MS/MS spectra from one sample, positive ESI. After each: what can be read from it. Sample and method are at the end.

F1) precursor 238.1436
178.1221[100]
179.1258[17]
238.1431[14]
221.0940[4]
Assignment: Likely formula C13H19NO3 ([M+H]+, ion C13H20NO3+). (p = 0.91). RT = 4.9 min.
Annotated peaks: 238.1431 = C13H20NO3+ precursor | 178.1221 = C11H16NO+ loss of C2H4O2

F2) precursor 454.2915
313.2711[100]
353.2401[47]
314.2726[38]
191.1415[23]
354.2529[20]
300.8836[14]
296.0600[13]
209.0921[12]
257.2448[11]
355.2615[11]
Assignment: Level 3: LPE 16:0 | C21H44NO7P | [M+H]+. The spectrum gives chain length, not branching or attachment site. RT = 6.4 min.
Annotated peaks: 355.2615 = C17H40O5P+ loss of C4H5NO2

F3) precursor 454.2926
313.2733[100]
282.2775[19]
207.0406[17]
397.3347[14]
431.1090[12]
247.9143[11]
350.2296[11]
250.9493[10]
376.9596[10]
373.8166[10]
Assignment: Lipid: LPE 16:0 (C21H44NO7P, [M+H]+). RT = 6.5 min.
Annotated peaks: 313.2733 = C19H37O3+ | 282.2775 = C18H36NO+ | 207.0406 = C7H12O5P+

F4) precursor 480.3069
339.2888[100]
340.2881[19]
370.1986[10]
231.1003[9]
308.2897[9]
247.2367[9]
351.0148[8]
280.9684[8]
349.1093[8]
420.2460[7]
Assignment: Fragments are those of a lysophosphatidylethanolamine. Mass fits LPE 18:1, C23H46NO7P, as [M+H]+. RT = 6.5 min.
Annotated peaks: 370.1986 = C15H33NO7P+ | 339.2888 = C21H39O3+ | 231.1003 = C14H15O3+

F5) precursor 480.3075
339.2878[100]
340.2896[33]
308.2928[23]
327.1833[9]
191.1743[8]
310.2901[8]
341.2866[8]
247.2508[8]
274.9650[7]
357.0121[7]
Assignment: [M+H]+ of LPE 18:1, C23H46NO7P (rule-based lipid annotation). RT = 6.7 min.
Annotated peaks: 339.2878 = C21H39O3+

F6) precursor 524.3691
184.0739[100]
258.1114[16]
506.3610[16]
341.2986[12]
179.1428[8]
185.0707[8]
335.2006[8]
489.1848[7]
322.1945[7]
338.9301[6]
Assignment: The ion is C26H55NO7P+. Class: Glycerophospholipids. (p = 0.90). RT = 7.1 min.
Annotated peaks: 506.3610 = C26H53NO6P+ loss of H2O | 184.0739 = C5H15NO4P+ | 179.1428 = C12H19O+

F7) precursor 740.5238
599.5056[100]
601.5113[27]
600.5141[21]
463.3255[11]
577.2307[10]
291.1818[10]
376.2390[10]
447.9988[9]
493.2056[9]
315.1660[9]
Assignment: Level 3: PE 36:4 | C41H74NO8P | [M+H]+. RT = 7.5 min.
Annotated peaks: 599.5056 = C39H67O4+

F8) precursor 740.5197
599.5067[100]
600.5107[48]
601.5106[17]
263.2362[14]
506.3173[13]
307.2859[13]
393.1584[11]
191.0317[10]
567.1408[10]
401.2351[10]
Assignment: Level 3: PE 36:4 | C41H74NO8P | [M+H]+. RT = 7.6 min.
Annotated peaks: 506.3173 = C29H47O5P+• | 401.2351 = C27H31NO2+• | 263.2362 = C18H31O+ | 191.0317 = C3H12O7P+

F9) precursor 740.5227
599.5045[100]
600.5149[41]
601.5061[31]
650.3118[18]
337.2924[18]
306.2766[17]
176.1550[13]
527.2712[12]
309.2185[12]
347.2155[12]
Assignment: phosphatidylethanolamine; PE 36:4; C41H74NO8P; [M+H]+. RT = 7.6 min.
Annotated peaks: 599.5045 = C39H67O4+ | 309.2185 = C15H34O4P+ | 176.1550 = C13H20+•

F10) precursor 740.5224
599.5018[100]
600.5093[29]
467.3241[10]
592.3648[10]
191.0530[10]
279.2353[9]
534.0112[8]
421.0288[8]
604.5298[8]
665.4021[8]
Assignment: PE 36:4, C41H74NO8P, [M+H]+; phosphatidylethanolamine by its class-specific fragments. RT = 7.6 min.
Annotated peaks: 604.5298 = C38H70NO4+ | 600.5093 = C35H71NO4P+ | 599.5018 = C39H67O4+

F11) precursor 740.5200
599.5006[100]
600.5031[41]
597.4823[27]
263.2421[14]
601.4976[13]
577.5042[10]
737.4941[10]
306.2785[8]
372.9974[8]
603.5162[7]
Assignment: Level 3: PE 36:4 | C41H74NO8P | [M+H]+. RT = 7.9 min.
Annotated peaks: 599.5006 = C39H67O4+ | 597.4823 = C32H70O7P+ | 306.2785 = C20H36NO+

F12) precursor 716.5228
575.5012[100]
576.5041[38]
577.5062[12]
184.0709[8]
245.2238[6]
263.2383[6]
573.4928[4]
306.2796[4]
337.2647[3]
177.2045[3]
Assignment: The ion is C39H75NO8P+. Class: Glycerophospholipids. (p = 1.00). RT = 7.9 min.
Annotated peaks: 575.5012 = C37H67O4+

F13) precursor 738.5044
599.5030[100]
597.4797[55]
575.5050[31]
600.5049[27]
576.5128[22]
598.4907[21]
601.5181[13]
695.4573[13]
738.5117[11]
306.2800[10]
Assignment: [M+Na]+ of PE 34:2, C39H74NO8P. Another ion of the same compound would help confirm this. (p = 0.92). RT = 8.2 min.
Annotated peaks: 738.5117 = C39H74NNaO8P+ precursor | 601.5181 = C37H70NaO4+ | 598.4907 = C33H70NNaO4P+ | 575.5050 = C37H67O4+ | 306.2800 = C20H36NO+

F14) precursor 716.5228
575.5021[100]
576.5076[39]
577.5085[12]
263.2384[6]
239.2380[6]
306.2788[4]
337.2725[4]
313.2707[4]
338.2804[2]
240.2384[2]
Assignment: [M+H]+ of PE 34:2, C39H74NO8P (rule-based lipid annotation). RT = 8.3 min.
Annotated peaks: 575.5021 = C37H67O4+ | 337.2725 = C21H37O3+ | 306.2788 = C20H36NO+

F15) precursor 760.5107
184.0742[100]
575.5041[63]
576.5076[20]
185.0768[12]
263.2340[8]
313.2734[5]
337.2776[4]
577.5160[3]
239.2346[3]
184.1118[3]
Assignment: Level 3: PS 34:2 | C40H74NO10P | [M+H]+. RT = 8.3 min.
Annotated peaks: 575.5041 = C37H67O4+ | 313.2734 = C19H37O3+

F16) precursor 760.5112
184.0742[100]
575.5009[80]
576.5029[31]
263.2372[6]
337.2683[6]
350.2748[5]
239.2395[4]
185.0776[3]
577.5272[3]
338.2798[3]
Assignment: Fragments are those of a phosphatidylserine. Mass fits PS 34:2, C40H74NO10P, as [M+H]+. RT = 8.4 min.
Annotated peaks: 575.5009 = C37H67O4+ | 263.2372 = C18H31O+

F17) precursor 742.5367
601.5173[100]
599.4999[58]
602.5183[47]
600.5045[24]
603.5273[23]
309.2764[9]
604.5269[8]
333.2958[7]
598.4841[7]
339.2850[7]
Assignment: [M+H]+ of PE 36:3, C41H76NO8P (rule-based lipid annotation). RT = 8.5 min.
Annotated peaks: 601.5173 = C39H69O4+ | 599.4999 = C39H67O4+ | 598.4841 = C38H64NO4+

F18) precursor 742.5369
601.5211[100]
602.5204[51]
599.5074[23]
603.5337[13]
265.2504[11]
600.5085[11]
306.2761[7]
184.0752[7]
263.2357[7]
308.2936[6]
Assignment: The ion is C41H77NO8P+. Class: Glycerophospholipids. (p = 0.99). RT = 8.6 min.
Annotated peaks: 603.5337 = C39H71O4+ | 601.5211 = C39H69O4+ | 308.2936 = C20H38NO+ | 263.2357 = C18H31O+ | 184.0752 = C12H10NO+

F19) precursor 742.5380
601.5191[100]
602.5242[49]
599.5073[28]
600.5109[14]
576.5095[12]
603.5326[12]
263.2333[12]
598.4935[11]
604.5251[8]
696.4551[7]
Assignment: [M+H]+ of PE 36:3, C41H76NO8P (rule-based lipid annotation). RT = 8.6 min.
Annotated peaks: 603.5326 = C39H71O4+ | 601.5191 = C39H69O4+ | 600.5109 = C35H71NO4P+ | 598.4935 = C35H69NO4P+ | 576.5095 = C33H71NO4P+

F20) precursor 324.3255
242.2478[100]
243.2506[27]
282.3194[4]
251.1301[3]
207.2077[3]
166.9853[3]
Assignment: Likely formula C21H41NO ([M+H]+, ion C21H42NO+). (p = 0.95). RT = 8.7 min.
Chance of each structure for C21H41NO [M+H]+: CCCCCCCCCCCCCCC(=O)NC1CCCCC1 (in silico) 0.10 | other 0.90
Annotated peaks: 242.2478 = C15H32NO+ loss of C6H10

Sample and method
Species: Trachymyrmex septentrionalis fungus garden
Instrument: maXis
Extract: dichloromethane/methanol
Method: C18 reversed phase, ESI, maXis Q-TOF
Material: fungus garden
Study: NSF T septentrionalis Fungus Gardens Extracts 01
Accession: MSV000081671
